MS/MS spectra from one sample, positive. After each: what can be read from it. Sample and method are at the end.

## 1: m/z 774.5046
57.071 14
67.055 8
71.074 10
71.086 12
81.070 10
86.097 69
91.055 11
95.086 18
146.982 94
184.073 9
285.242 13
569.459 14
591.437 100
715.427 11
Ion C42H74NNaO8P+, likely [M+Na]+ of C42H74NO8P; structure open. Retention 13.1 min.
Peak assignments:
- 591.437: C30H65NaO7P+ loss of C12H9NO
- 569.459: C37H61O4+
- 146.982: C2H5NaO4P+
- 95.086: C7H11+
- 91.055: C7H7+
- 86.097: C5H12N+
- 81.070: C6H9+
- 71.086: C5H11+
- 67.055: C5H7+
- 57.071: C4H9+

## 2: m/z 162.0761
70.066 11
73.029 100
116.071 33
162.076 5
Ion formula C6H12NO4+; adduct and structure open. Retention 13.1 min.
Peak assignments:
- 162.076: C6H12NO4+ (precursor)
- 116.071: C5H10NO2+ loss of CH2O2
- 73.029: C3H5O2+ loss of C3H7NO2
- 70.066: C4H8N+ loss of C2H4O4

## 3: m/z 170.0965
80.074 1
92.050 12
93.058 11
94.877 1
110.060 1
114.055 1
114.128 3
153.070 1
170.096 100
Ion formula C12H12N+; adduct and structure open. Retention 13.1 min.
Peak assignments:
- 170.096: C12H12N+ (precursor)
- 153.070: C12H9+ loss of NH3
- 93.058: C6H7N+•
- 92.050: C6H6N+ loss of C6H6

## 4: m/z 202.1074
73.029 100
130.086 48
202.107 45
Ion formula C9H16NO4+; adduct and structure open. Likely class: Carboxylic acids and derivatives. Retention 13.1 min.
Peak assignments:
- 202.107: C9H16NO4+ (precursor)
- 130.086: C6H12NO2+ loss of C3H4O2
- 73.029: C3H5O2+ loss of C6H11NO2

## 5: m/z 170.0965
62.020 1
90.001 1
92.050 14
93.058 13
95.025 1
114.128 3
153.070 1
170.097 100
Ion formula C12H12N+; adduct and structure open. Likely class: Benzene and substituted derivatives. Retention 13.2 min.
Peak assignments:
- 170.097: C12H12N+ (precursor)
- 153.070: C12H9+ loss of NH3
- 93.058: C6H7N+•
- 92.050: C6H6N+ loss of C6H6

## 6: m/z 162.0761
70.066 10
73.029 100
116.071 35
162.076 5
Ion formula C6H12NO4+; adduct and structure open. Retention 13.2 min.
Peak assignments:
- 162.076: C6H12NO4+ (precursor)
- 116.071: C5H10NO2+ loss of CH2O2
- 73.029: C3H5O2+ loss of C3H7NO2
- 70.066: C4H8N+ loss of C2H4O4

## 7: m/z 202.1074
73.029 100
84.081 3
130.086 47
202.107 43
Ion formula C9H16NO4+; adduct and structure open. Retention 13.2 min.
Peak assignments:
- 202.107: C9H16NO4+ (precursor)
- 130.086: C6H12NO2+ loss of C3H4O2
- 73.029: C3H5O2+ loss of C6H11NO2

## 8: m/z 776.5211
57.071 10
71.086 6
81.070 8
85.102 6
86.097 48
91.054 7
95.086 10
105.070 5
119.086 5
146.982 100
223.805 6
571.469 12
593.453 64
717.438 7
Ion C42H76NNaO8P+, likely [M+Na]+ of C42H76NO8P; structure open. Retention 13.3 min.
Peak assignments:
- 146.982: C2H5NaO4P+
- 119.086: C9H11+
- 105.070: C8H9+
- 95.086: C7H11+
- 91.054: C7H7+
- 86.097: C5H12N+
- 85.102: C6H13+
- 81.070: C6H9+
- 71.086: C5H11+
- 57.071: C4H9+

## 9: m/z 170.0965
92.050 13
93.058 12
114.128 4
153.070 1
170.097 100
Ion formula C12H12N+; adduct and structure open. Retention 13.3 min.
Peak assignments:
- 170.097: C12H12N+ (precursor)
- 153.070: C12H9+ loss of NH3
- 93.058: C6H7N+•
- 92.050: C6H6N+ loss of C6H6

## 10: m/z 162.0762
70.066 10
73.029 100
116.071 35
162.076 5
Ion formula C6H12NO4+; adduct and structure open. Retention 13.3 min.
Peak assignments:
- 162.076: C6H12NO4+ (precursor)
- 116.071: C5H10NO2+ loss of CH2O2
- 73.029: C3H5O2+ loss of C3H7NO2
- 70.066: C4H8N+ loss of C2H4O4

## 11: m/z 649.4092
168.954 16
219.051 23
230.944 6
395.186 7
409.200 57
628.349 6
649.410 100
Not annotated. Retention 13.3 min.

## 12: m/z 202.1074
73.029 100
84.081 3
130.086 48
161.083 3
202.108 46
Ion formula C9H16NO4+; adduct and structure open. Retention 13.3 min.
Peak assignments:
- 202.108: C9H16NO4+ (precursor)
- 130.086: C6H12NO2+ loss of C3H4O2
- 73.029: C3H5O2+ loss of C6H11NO2

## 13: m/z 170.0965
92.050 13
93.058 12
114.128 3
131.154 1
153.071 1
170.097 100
Ion formula C12H12N+; adduct and structure open. Likely class: Benzene and substituted derivatives. Retention 13.4 min.
Peak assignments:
- 170.097: C12H12N+ (precursor)
- 153.071: C12H9+ loss of NH3
- 93.058: C6H7N+•
- 92.050: C6H6N+ loss of C6H6

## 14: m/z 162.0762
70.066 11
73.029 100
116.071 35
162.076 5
Ion formula C6H12NO4+; adduct and structure open. Retention 13.4 min.
Peak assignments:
- 162.076: C6H12NO4+ (precursor)
- 116.071: C5H10NO2+ loss of CH2O2
- 73.029: C3H5O2+ loss of C3H7NO2
- 70.066: C4H8N+ loss of C2H4O4

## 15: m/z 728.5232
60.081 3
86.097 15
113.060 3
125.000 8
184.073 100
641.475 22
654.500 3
PC 32:3, C40H74NO8P, [M+H]+; phosphatidylcholine by its class-specific fragments. Retention 13.4 min.
Peak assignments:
- 184.073: C5H15NO4P+
- 125.000: C2H6O4P+
- 86.097: C5H12N+

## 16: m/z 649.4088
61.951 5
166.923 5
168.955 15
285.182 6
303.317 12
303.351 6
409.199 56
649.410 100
Not annotated. Retention 13.4 min.

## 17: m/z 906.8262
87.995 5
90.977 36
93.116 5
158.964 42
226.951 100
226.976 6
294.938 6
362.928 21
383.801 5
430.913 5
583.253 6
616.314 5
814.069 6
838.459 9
Not annotated. Retention 13.4 min.

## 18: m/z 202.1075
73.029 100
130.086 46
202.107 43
Ion formula C9H16NO4+; adduct and structure open. Retention 13.4 min.
Peak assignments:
- 202.107: C9H16NO4+ (precursor)
- 130.086: C6H12NO2+ loss of C3H4O2
- 73.029: C3H5O2+ loss of C6H11NO2

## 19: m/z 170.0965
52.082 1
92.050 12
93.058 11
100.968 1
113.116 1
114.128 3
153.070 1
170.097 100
Ion formula C12H12N+; adduct and structure open. Retention 13.5 min.
Peak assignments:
- 170.097: C12H12N+ (precursor)
- 153.070: C12H9+ loss of NH3
- 93.058: C6H7N+•
- 92.050: C6H6N+ loss of C6H6

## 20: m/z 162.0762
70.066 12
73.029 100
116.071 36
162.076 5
Ion formula C6H12NO4+; adduct and structure open. Retention 13.5 min.
Peak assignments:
- 162.076: C6H12NO4+ (precursor)
- 116.071: C5H10NO2+ loss of CH2O2
- 73.029: C3H5O2+ loss of C3H7NO2
- 70.066: C4H8N+ loss of C2H4O4

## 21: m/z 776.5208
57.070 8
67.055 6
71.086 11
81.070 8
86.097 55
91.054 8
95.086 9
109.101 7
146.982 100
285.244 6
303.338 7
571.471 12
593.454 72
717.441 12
Ion C42H76NNaO8P+, likely [M+Na]+ of C42H76NO8P; structure open. Retention 13.5 min.
Peak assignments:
- 571.471: C35H64NaO4+
- 285.244: C17H33O3+
- 146.982: C2H5NaO4P+
- 109.101: C8H13+
- 95.086: C7H11+
- 91.054: C7H7+
- 86.097: C5H12N+
- 81.070: C6H9+
- 71.086: C5H11+
- 67.055: C5H7+
- 57.070: C4H9+

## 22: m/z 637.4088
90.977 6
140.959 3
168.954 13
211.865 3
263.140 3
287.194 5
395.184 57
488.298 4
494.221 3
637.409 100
Unknown. Retention 13.5 min.

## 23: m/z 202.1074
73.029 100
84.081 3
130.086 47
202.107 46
Ion formula C9H16NO4+; adduct and structure open. Retention 13.5 min.
Peak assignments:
- 202.107: C9H16NO4+ (precursor)
- 130.086: C6H12NO2+ loss of C3H4O2
- 73.029: C3H5O2+ loss of C6H11NO2

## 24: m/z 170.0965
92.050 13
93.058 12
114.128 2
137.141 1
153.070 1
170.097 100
Ion formula C12H12N+; adduct and structure open. Retention 13.6 min.
Peak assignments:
- 170.097: C12H12N+ (precursor)
- 153.070: C12H9+ loss of NH3
- 93.058: C6H7N+•
- 92.050: C6H6N+ loss of C6H6

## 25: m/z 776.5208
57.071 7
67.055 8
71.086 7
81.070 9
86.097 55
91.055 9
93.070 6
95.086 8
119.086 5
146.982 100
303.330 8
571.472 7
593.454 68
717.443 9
Ion C42H76NNaO8P+, likely [M+Na]+ of C42H76NO8P; structure open. Likely class: Glycerophospholipids. Retention 13.6 min.
Peak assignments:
- 571.472: C35H64NaO4+
- 146.982: C2H5NaO4P+
- 119.086: C9H11+
- 95.086: C7H11+
- 93.070: C7H9+
- 91.055: C7H7+
- 86.097: C5H12N+
- 81.070: C6H9+
- 71.086: C5H11+
- 67.055: C5H7+
- 57.071: C4H9+

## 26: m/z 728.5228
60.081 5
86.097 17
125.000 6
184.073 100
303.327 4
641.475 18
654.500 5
PC 32:3, C40H74NO8P, [M+H]+; phosphatidylcholine by its class-specific fragments. Retention 13.6 min.
Peak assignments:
- 184.073: C5H15NO4P+
- 125.000: C2H6O4P+
- 86.097: C5H12N+
- 60.081: C3H10N+

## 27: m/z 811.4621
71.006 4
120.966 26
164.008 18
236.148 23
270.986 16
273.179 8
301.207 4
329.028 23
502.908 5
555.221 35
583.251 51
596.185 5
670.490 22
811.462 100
Unassigned. Retention 13.6 min.

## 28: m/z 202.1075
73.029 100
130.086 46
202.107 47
Ion formula C9H16NO4+; adduct and structure open. Retention 13.6 min.
Peak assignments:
- 202.107: C9H16NO4+ (precursor)
- 130.086: C6H12NO2+ loss of C3H4O2
- 73.029: C3H5O2+ loss of C6H11NO2

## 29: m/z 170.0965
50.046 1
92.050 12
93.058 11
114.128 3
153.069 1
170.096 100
Ion formula C12H12N+; adduct and structure open. Retention 13.7 min.
Peak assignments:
- 170.096: C12H12N+ (precursor)
- 93.058: C6H7N+•
- 92.050: C6H6N+ loss of C6H6

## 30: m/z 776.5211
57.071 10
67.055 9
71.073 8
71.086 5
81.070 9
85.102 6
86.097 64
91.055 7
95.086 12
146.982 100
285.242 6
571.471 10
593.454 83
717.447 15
Ion C42H76NNaO8P+, likely [M+Na]+ of C42H76NO8P; structure open. Likely class: Glycerophospholipids. Retention 13.7 min.
Peak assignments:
- 717.447: C39H67NaO8P+ loss of C3H9N
- 571.471: C35H64NaO4+
- 146.982: C2H5NaO4P+
- 95.086: C7H11+
- 91.055: C7H7+
- 86.097: C5H12N+
- 85.102: C6H13+
- 81.070: C6H9+
- 71.086: C5H11+
- 67.055: C5H7+
- 57.071: C4H9+

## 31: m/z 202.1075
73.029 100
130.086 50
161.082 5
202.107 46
Ion formula C9H16NO4+; adduct and structure open. Retention 13.7 min.
Peak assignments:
- 202.107: C9H16NO4+ (precursor)
- 161.082: C7H13O4+ loss of C2H3N
- 130.086: C6H12NO2+ loss of C3H4O2
- 73.029: C3H5O2+ loss of C6H11NO2

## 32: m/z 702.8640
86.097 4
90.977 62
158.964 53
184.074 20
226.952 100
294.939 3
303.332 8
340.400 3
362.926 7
No confident match or formula. Retention 13.7 min.

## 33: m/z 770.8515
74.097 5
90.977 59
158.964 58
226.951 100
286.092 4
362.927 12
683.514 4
No annotation. Retention 13.7 min.

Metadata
Organism: Ulva
MS platform: Q Exactive HF
Preparation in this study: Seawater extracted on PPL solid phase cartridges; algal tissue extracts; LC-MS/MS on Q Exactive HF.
Study design: Non-targeted LC-MS/MS of dissolved organic matter from kelp forest seawater (solid phase extracts) and of algal extracts from two sites. Water was sampled at benthos and mid-water positions along a series of numbered positions.
Material: algal tissue extract
Setting: kelp forest site 2
Title: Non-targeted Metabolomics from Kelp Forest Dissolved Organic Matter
